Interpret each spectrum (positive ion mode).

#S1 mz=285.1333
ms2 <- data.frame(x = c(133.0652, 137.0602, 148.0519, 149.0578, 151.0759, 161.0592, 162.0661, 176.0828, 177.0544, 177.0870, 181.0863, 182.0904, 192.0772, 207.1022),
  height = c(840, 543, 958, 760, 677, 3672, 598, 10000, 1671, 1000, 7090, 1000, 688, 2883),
  annotation = c("C9H9O+", "C8H9O2+", NA, NA, "C9H11O2+", NA, NA, "C11H12O2+•", NA, NA, "C10H13O3+", NA, NA, "C12H15O3+"))
Assignment: Ion C14H21O6+, likely [M+H]+ of C14H20O6; structure open. RT = 255 s.
Structure candidates for C14H20O6 [M+H]+, most likely first: 15% COc1cc(CC(O)COC(C)=O)cc(OC)c1OC (in silico); 85% something else

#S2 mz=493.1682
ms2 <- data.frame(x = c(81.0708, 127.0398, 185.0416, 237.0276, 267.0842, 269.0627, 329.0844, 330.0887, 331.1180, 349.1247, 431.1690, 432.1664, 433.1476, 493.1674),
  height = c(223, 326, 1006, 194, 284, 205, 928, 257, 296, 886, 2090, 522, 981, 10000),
  annotation = c(NA, "C6H7O3+", "C6H10NaO5+", NA, "C11H16NaO6+", "C10H14NaO7+", "C12H18NaO9+", NA, "C18H19O6+", "C16H22NaO7+", "C21H28NaO8+", NA, "C20H26NaO9+", "precursor"))
Assignment: Ion C22H30NaO11+, likely [M+Na]+ of C22H30O11; structure open. RT = 271 s.
Structure candidates for C22H30O11 [M+Na]+, most likely first: 18% C=CCc1ccc(OC2OC(COC(=O)CC(C)(O)CC(=O)O)C(O)C(O)C2O)c(OC)c1 (in silico); 82% something else

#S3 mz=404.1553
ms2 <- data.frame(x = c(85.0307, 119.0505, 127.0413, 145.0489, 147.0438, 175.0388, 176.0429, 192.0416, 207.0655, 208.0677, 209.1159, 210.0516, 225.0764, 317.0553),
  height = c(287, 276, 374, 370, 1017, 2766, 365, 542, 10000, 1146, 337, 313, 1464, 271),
  annotation = c(NA, NA, NA, NA, "C9H7O2+", "C10H7O3+", NA, NA, "C11H11O4+", NA, NA, NA, "C11H13O5+", NA))
Assignment: Ion C17H26NO10+, likely [M+NH4]+ of C17H22O10; structure open. RT = 170 s.
Structure candidates for C17H22O10 [M+NH4]+, most likely first: 44% Sinapic acid O-glucoside, COc1cc(C=CC(=O)O)cc(OC)c1OC1OC(CO)C(O)C(O)C1O; 40% Sinapoylhexoside, COc1cc(C=CC(=O)OC2OC(CO)C(O)C(O)C2O)cc(OC)c1O; 16% something else

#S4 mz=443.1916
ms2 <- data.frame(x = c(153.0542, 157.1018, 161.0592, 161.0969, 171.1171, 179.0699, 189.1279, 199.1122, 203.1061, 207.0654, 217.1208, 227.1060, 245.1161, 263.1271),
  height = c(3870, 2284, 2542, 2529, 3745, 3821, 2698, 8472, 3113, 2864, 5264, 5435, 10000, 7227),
  annotation = c("C8H9O3+", "C12H13+", "C10H9O2+", NA, "C13H15+", "C10H11O3+", "C13H17O+", "C14H15O+", "C13H15O2+", "C11H11O4+", NA, "C15H15O2+", "C15H17O3+", "C15H19O4+"))
Assignment: Ion C21H31O10+, likely [M+H]+ of C21H30O10; structure open. RT = 186 s

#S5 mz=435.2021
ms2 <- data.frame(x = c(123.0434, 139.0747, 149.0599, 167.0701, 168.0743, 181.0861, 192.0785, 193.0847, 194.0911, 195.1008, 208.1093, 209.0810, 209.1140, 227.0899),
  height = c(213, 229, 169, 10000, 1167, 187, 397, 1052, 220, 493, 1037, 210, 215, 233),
  annotation = c(NA, NA, NA, "C9H11O3+", NA, NA, NA, "C11H13O3+", NA, "C11H15O3+", "C12H16O3+•", NA, NA, NA))
Assignment: Composition C23H31O8+; not identified further. RT = 283 s.
Structure candidates for C23H30O8 [M+H]+, most likely first: 14% COc1cc(C(OC(C)=O)C(C)Oc2c(OC)cc(C)cc2OC)cc(OC)c1OC (in silico); 4% Myristicanol A, COc1cc(C(O)C(C)Oc2c(OC)cc(C=CCO)cc2OC)cc(OC)c1OC; 82% something else

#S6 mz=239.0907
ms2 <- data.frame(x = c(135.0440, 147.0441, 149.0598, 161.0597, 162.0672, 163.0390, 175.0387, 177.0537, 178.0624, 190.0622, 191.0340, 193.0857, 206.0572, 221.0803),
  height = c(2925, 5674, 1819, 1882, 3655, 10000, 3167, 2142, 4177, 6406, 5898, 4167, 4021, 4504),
  annotation = c("C8H7O2+", "C9H7O2+ coumaroyl acylium", "C9H9O2+", "C10H9O2+", "C10H10O2+•", "C9H7O3+ caffeoyl acylium", "C10H7O3+", "C10H9O3+ feruloyl acylium", "C10H10O3+•", "C11H10O3+•", "C10H7O4+", "C11H13O3+", "C11H10O4+•", "C12H13O4+"))
Assignment: Level 2: 3,4,5-Trimethoxycinnamic acid | C12H14O5 | [M+H]+ | COc1cc(C=CC(=O)O)cc(OC)c1OC No standard was run, so an isomer is possible. RT = 269 s

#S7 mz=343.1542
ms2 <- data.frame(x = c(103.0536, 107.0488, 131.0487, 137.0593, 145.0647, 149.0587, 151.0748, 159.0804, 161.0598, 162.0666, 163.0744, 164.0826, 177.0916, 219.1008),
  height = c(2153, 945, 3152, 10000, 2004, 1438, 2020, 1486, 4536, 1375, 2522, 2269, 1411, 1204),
  annotation = c("C8H7+", "C7H7O+", "C9H7O+", "C8H9O2+", "C10H9O+", "C9H9O2+", "C9H11O2+", "C11H11O+", "C10H9O2+", "C10H10O2+•", "C10H11O2+", "C10H12O2+•", "C11H13O2+", "C13H15O3+"))
Assignment: Composition C20H23O5+; not identified further. RT = 280 s

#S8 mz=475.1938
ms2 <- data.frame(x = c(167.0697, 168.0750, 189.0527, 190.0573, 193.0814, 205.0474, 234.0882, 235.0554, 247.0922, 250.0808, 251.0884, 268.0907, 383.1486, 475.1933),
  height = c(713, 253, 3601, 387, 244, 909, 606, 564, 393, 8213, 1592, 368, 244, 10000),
  annotation = c("C9H11O3+", NA, "C9H10NaO3+", NA, NA, "C9H10NaO4+", NA, NA, NA, "C11H15NaO5+•", "C11H16NaO5+", NA, NA, "precursor"))
Assignment: Ion C23H32NaO9+, likely [M+Na]+ of C23H32O9; structure open. RT = 284 s.
Structure candidates for C23H32O9 [M+Na]+, most likely first: 11% COc1cc(C(O)C(C)Oc2c(OC)cc(CC(O)CO)cc2OC)cc(OC)c1OC (in silico); 3% COc1cc(C(O)C(C)Oc2c(OC)cc(C(O)C(C)O)cc2OC)cc(OC)c1OC (in silico); 86% something else

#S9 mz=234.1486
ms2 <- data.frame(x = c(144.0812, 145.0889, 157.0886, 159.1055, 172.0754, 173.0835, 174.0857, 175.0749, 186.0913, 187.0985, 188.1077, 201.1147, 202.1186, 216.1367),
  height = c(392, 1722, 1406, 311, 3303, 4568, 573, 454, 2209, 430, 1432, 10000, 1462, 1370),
  annotation = c(NA, "C10H11N+•", "C11H11N+•", NA, "C11H10NO+", "C11H11NO+•", NA, "C11H11O2+", "C12H12NO+", NA, "C12H14NO+", "C13H15NO+•", NA, NA))
Assignment: Composition C14H20NO2+; not identified further. Class: Indoles and derivatives. RT = 237 s

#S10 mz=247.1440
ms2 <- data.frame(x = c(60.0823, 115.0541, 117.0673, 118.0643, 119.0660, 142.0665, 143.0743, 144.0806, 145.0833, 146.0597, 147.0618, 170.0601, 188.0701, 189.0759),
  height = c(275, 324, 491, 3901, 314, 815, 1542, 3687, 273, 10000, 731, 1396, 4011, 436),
  annotation = c(NA, NA, NA, "C8H8N+", NA, NA, NA, "C10H10N+", NA, "C9H8NO+", NA, "C11H8NO+", "C11H10NO2+", NA))
Assignment: Composition C14H19N2O2+; not identified further. Class: Carboxylic acids and derivatives. RT = 82 s

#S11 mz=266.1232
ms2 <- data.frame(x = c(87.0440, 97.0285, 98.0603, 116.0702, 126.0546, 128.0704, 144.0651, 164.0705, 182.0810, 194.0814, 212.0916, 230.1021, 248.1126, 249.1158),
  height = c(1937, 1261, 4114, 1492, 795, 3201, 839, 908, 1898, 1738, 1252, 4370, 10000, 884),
  annotation = c("C4H7O2+", "C5H5O2+", "C5H8NO+", "C5H10NO2+", "C6H8NO2+", "C6H10NO2+", "C6H10NO3+", "C9H10NO2+", "C9H12NO3+", "C10H12NO3+", "C10H14NO4+", "C10H16NO5+", "C10H18NO6+", NA))
Assignment: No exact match. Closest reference: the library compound, O=CC(NCC(O)C(O)CO)C(O)C(O)C(O)CO ([M+H]+ 284.1340), shifted by -18.0106 (-H2O). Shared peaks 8, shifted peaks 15. Ion formula C10H20NO7+. The formula is firmer than the structure. RT = 14 s

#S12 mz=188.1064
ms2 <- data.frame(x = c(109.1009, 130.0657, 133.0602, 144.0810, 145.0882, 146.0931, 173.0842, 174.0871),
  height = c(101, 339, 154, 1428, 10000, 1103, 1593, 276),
  annotation = c(NA, NA, NA, "C10H10N+", "C10H11N+•", NA, "C11H11NO+•", NA))
Assignment: Ion C12H14NO+, likely [M+H]+ of C12H13NO; structure open. RT = 281 s

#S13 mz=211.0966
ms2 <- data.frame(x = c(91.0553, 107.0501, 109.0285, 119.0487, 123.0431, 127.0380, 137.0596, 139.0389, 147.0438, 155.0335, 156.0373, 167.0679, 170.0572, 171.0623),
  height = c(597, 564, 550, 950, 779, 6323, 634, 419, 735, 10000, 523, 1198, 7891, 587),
  annotation = c(NA, NA, "C6H5O2+", "C8H7O+", "C7H7O2+", "C6H7O3+", "C8H9O2+", "C7H7O3+", "C9H7O2+", "C7H7O4+", NA, NA, "C8H10O4+•", NA))
Assignment: Ion C11H15O4+, likely [M+H]+ of C11H14O4; structure open. RT = 205 s

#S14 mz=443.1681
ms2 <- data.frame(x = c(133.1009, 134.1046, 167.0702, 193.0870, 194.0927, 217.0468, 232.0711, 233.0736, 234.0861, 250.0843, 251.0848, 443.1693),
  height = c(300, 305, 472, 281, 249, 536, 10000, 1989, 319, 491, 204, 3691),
  annotation = c(NA, NA, "C9H11O3+", NA, NA, "C10H10NaO4+", "C11H13NaO4+•", NA, NA, NA, NA, "precursor"))
Assignment: Ion C22H28NaO8+, likely [M+Na]+ of C22H28O8; structure open. RT = 288 s.
Structure candidates for C22H28O8 [M+Na]+, most likely first: 18% COc1cc(CC(CO)Oc2c(OC)cc(C=CCO)cc2OC)cc(OC)c1O; 82% something else

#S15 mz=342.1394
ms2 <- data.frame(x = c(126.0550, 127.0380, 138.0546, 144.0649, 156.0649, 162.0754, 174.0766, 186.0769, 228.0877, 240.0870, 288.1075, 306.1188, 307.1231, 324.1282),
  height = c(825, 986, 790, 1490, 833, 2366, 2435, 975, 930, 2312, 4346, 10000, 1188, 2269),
  annotation = c("C6H8NO2+", "C6H7O3+", "C7H8NO2+", "C6H10NO3+", "C7H10NO3+", "C6H12NO4+", "C7H12NO4+", "C8H12NO4+", NA, "C11H14NO5+", "C12H18NO7+", "C12H20NO8+", NA, "C12H22NO9+"))
Assignment: Ion C12H24NO10+, likely [M+H]+ of C12H23NO10; structure open. RT = 14 s

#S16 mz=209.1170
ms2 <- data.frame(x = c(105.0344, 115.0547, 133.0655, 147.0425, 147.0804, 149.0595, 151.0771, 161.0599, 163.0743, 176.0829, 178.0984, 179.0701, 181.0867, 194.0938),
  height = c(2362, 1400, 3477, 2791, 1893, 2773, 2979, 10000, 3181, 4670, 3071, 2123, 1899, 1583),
  annotation = c("C7H5O+", "C9H7+", "C9H9O+", NA, "C10H11O+", "C9H9O2+", NA, "C10H9O2+", "C10H11O2+", "C11H12O2+•", "C11H14O2+•", "C10H11O3+", NA, "C11H14O3+•"))
Assignment: Ion C12H17O3+, likely [M+H]+ of C12H16O3; structure open. RT = 250 s.
Structure candidates for C12H16O3 [M+H]+, most likely first: 10% Isoelemicin, CC=Cc1cc(OC)c(OC)c(OC)c1; 8% alpha-Asarone, CC=Cc1cc(OC)c(OC)cc1OC; 82% something else

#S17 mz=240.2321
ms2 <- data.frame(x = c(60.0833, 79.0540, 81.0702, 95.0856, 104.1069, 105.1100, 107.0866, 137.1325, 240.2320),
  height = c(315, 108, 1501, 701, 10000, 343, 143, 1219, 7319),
  annotation = c(NA, NA, "C6H9+", "C7H11+", "C5H14NO+", NA, NA, "C10H17+", "precursor"))
Assignment: Composition C15H30NO+; not identified further. RT = 291 s

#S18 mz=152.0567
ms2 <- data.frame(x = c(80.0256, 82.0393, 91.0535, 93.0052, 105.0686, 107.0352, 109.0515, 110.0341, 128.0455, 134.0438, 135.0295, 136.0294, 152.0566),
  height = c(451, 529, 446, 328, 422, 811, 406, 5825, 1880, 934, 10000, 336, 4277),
  annotation = c(NA, NA, NA, NA, NA, NA, "C4H5N4+", "C4H4N3O+", NA, NA, "C5H3N4O+", NA, "precursor"))
Assignment: [M+H]+, C5H5N5O, Nc1nc(=O)c2[nH]cnc2[nH]1, guanine [level 2]. RT = 276 s

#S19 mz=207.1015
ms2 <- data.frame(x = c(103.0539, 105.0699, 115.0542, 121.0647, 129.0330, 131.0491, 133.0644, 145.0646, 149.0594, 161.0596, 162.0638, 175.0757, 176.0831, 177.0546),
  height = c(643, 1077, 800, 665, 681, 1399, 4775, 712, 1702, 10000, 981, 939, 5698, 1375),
  annotation = c("C8H7+", "C8H9+", "C9H7+", "C8H9O+", "C9H5O+", "C9H7O+", "C9H9O+", "C10H9O+", "C9H9O2+", "C10H9O2+", NA, "C11H11O2+", "C11H12O2+•", "C10H9O3+"))
Assignment: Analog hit: 3,4,5-Trimethoxycinnamic acid | COc1cc(C=CC(=O)O)cc(OC)c1OC | [M+H-H2O]+ | delta -13.9793 | +H2 -O. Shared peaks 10, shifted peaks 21. That gives C12H15O3+. Treat the relationship as a lead only. RT = 253 s

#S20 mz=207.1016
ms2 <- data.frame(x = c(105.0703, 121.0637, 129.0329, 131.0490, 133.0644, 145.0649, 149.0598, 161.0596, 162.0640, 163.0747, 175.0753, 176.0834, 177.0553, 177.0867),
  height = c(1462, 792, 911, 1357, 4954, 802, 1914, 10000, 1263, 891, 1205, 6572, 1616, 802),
  annotation = c("C8H9+", "C8H9O+", "C9H5O+", "C9H7O+", "C9H9O+", "C10H9O+", "C9H9O2+", "C10H9O2+", NA, "C10H11O2+", "C11H11O2+", "C11H12O2+•", "C10H9O3+", NA))
Assignment: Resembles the [M+H-H2O]+ spectrum of 3,4,5-Trimethoxycinnamic acid (COc1cc(C=CC(=O)O)cc(OC)c1OC, m/z 221.0808); the precursor differs by +H2 -O. (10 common, 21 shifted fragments) Ion formula C12H15O3+. The formula is firmer than the structure. RT = 226 s

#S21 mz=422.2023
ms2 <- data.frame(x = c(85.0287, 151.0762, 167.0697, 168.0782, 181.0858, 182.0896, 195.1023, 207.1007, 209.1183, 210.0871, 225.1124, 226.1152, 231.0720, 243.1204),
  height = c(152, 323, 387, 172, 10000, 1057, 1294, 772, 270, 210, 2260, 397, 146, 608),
  annotation = c(NA, NA, NA, NA, "C10H13O3+", NA, "C11H15O3+", "C12H15O3+", NA, NA, "C12H17O4+", NA, NA, NA))
Assignment: Ion C18H32NO10+, likely [M+NH4]+ of C18H28O10; structure open. RT = 198 s

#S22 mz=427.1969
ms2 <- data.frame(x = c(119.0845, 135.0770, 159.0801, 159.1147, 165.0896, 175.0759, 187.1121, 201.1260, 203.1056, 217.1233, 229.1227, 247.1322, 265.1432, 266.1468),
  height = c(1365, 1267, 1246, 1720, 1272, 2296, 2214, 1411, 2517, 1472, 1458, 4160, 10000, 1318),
  annotation = c("C9H11+", NA, "C11H11O+", NA, NA, "C11H11O2+", "C13H15O+", NA, "C13H15O2+", NA, "C15H17O2+", "C15H19O3+", "C15H21O4+", NA))
Assignment: Ion C21H31O9+, likely [M+H]+ of C21H30O9; structure open. RT = 115 s

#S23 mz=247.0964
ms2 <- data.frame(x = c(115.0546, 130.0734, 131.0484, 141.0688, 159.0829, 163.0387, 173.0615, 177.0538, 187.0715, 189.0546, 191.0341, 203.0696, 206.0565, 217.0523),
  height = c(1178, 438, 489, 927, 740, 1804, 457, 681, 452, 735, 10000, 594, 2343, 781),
  annotation = c("C9H7+", NA, "C9H7O+", "C11H9+", NA, "C9H7O3+", NA, "C10H9O3+", NA, "C11H9O3+", "C10H7O4+", "C12H11O3+", "C11H10O4+•", NA))
Assignment: Ion C14H15O4+, likely [M+H]+ of C14H14O4; structure open. RT = 233 s

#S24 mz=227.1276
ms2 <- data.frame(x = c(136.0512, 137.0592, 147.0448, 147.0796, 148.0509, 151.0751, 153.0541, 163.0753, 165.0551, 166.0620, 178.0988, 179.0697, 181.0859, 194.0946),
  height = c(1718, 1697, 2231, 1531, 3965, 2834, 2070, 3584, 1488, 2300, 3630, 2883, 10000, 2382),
  annotation = c("C8H8O2+•", "C8H9O2+", "C9H7O2+", "C10H11O+", "C9H8O2+•", "C9H11O2+", "C8H9O3+", "C10H11O2+", "C9H9O3+", "C9H10O3+•", "C11H14O2+•", "C10H11O3+", "C10H13O3+", NA))
Assignment: Ion C12H19O4+, likely [M+H]+ of C12H18O4; structure open. RT = 250 s.
Structure candidates for C12H18O4 [M+H]+, most likely first: 36% 3-(3,4,5-trimethoxyphenyl)propan-1-ol, COc1cc(CCCO)cc(OC)c1OC; 64% something else

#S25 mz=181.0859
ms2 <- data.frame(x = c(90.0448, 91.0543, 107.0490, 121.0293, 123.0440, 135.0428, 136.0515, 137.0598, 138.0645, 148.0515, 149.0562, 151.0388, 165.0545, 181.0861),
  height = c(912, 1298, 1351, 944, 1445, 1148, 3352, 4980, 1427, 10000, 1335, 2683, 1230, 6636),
  annotation = c(NA, "C7H7+", "C7H7O+", NA, "C7H7O2+", NA, "C8H8O2+•", "C8H9O2+", NA, "C9H8O2+•", NA, "C8H7O3+", "C9H9O3+", "precursor"))
Assignment: Composition C10H13O3+; not identified further. Possibly formed in the source. RT = 208 s

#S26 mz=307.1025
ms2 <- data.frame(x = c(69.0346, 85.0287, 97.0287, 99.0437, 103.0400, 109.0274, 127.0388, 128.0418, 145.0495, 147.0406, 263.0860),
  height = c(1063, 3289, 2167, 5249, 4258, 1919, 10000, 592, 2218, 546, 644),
  annotation = c(NA, "C4H5O2+", "C5H5O2+", "C5H7O2+", NA, "C6H5O2+", "C6H7O3+", NA, "C6H9O4+", NA, NA))
Assignment: Composition C12H19O9+; not identified further. RT = 272 s.
Structure candidates, most likely first: 30% CC(O)(CC(=O)O)CC(=O)OCC1OC(O)C(O)C(O)C1O as [M+H-H2O]+; 4% OCC1=CC(O)C(O)C(OC2C(CO)OC(O)C(O)C2O)O1 as [M+H-H2O]+; 4% CC(=O)OCC1OC(OC2COC(=O)C2)C(O)C(O)C1O as [M+H]+ (in silico); 62% something else

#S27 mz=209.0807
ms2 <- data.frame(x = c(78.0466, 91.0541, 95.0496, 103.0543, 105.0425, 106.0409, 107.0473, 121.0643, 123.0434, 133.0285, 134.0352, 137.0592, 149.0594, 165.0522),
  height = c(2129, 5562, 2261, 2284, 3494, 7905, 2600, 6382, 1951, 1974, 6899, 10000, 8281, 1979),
  annotation = c("C6H6+•", "C7H7+", "C6H7O+", "C8H7+", NA, "C7H6O+•", NA, "C8H9O+", "C7H7O2+", "C8H5O2+", "C8H6O2+•", "C8H9O2+", "C9H9O2+", NA))
Assignment: Composition C11H13O4+; not identified further. RT = 294 s

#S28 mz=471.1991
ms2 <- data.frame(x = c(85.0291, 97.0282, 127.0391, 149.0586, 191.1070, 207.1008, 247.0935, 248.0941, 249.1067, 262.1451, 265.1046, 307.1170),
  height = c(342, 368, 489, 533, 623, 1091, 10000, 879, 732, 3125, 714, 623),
  annotation = c(NA, NA, "C6H7O3+", "C9H9O2+", "C12H15O2+", "C12H15O3+", "C12H16NaO4+", NA, NA, NA, "C12H18NaO5+", "C16H19O6+"))
Assignment: Composition C24H32NaO8+; not identified further. RT = 254 s

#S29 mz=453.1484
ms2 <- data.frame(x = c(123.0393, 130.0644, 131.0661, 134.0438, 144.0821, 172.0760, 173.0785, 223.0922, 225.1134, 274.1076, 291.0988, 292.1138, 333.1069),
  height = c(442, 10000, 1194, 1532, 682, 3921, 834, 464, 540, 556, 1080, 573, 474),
  annotation = c("C2H7N2O4+", "C9H8N+", NA, "C4H8NO4+", NA, "C11H10NO+", NA, "C7H15N2O6+", NA, "C15H16NO4+", NA, NA, "C16H17N2O6+"))
Assignment: Ion C20H25N2O10+, likely [M+H]+ of C20H24N2O10; structure open. Class: Nucleoside and nucleotide analogues. RT = 102 s.
Structure candidates for C20H24N2O10 [M+H]+, most likely first: 16% O=C(O)CC(NC(=O)Cc1cn(C2OC(CO)C(O)C(O)C2O)c2ccccc12)C(=O)O (in silico); 84% something else

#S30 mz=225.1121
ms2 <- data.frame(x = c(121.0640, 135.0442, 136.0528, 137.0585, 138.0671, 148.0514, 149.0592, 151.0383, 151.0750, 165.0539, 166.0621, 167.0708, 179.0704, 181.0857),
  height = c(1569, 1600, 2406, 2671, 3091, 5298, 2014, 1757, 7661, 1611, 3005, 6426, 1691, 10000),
  annotation = c("C8H9O+", "C8H7O2+", NA, NA, "C8H10O2+•", "C9H8O2+•", "C9H9O2+", "C8H7O3+", "C9H11O2+", "C9H9O3+", "C9H10O3+•", "C9H11O3+", "C10H11O3+", "C10H13O3+"))
Assignment: Ion C12H17O4+, likely [M+H]+ of C12H16O4; structure open. RT = 254 s.
Structure candidates for C12H16O4 [M+H]+, most likely first: 23% 3-(3,4,5-trimethoxyphenyl)propanal, COc1cc(CCC=O)cc(OC)c1OC; 77% something else

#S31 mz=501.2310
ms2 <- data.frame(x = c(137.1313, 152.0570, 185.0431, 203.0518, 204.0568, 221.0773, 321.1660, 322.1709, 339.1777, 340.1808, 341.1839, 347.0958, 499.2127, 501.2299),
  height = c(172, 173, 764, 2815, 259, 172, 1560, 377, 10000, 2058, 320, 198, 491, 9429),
  annotation = c(NA, NA, NA, "C6H12NaO6+", NA, NA, "C16H26NaO5+", NA, "C16H28NaO6+", NA, NA, NA, NA, "precursor"))
Assignment: Ion C22H38NaO11+, likely [M+Na]+ of C22H38O11; structure open. RT = 267 s

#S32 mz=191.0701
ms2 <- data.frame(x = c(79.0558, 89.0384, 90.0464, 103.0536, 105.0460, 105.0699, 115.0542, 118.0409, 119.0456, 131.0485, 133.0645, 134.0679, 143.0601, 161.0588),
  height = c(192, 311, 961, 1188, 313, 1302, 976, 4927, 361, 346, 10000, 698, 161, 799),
  annotation = c(NA, NA, NA, "C8H7+", NA, "C8H9+", "C9H7+", "C8H6O+•", NA, NA, "C9H9O+", NA, NA, "C10H9O2+"))
Assignment: Composition C11H11O3+; not identified further. RT = 265 s

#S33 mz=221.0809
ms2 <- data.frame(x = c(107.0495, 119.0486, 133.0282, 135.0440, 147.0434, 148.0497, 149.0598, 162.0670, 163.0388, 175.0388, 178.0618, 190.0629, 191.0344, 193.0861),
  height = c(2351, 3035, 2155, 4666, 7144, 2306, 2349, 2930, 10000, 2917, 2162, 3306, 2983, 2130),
  annotation = c("C7H7O+", "C8H7O+", "C8H5O2+", "C8H7O2+", "C9H7O2+", NA, "C9H9O2+", "C10H10O2+•", "C9H7O3+", "C10H7O3+", "C10H10O3+•", "C11H10O3+•", "C10H7O4+", "C11H13O3+"))
Assignment: Composition C12H13O4+; not identified further. Class: Cinnamic acids and derivatives. RT = 270 s

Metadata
Source given for the study: food metagenome
Acquired on: maXis
Study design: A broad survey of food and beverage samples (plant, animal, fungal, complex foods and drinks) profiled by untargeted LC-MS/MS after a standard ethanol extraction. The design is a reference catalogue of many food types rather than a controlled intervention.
Sample: material: Nutmeg_dried; food category: food_source_plant; method: C18 reverse phase UHPLC, ESI positive, Bruker maXis impact HD; extract: ethanol-water (19:1); setting: solid material, frozen
Study: GFOP - Food - Beverage - Data set 1
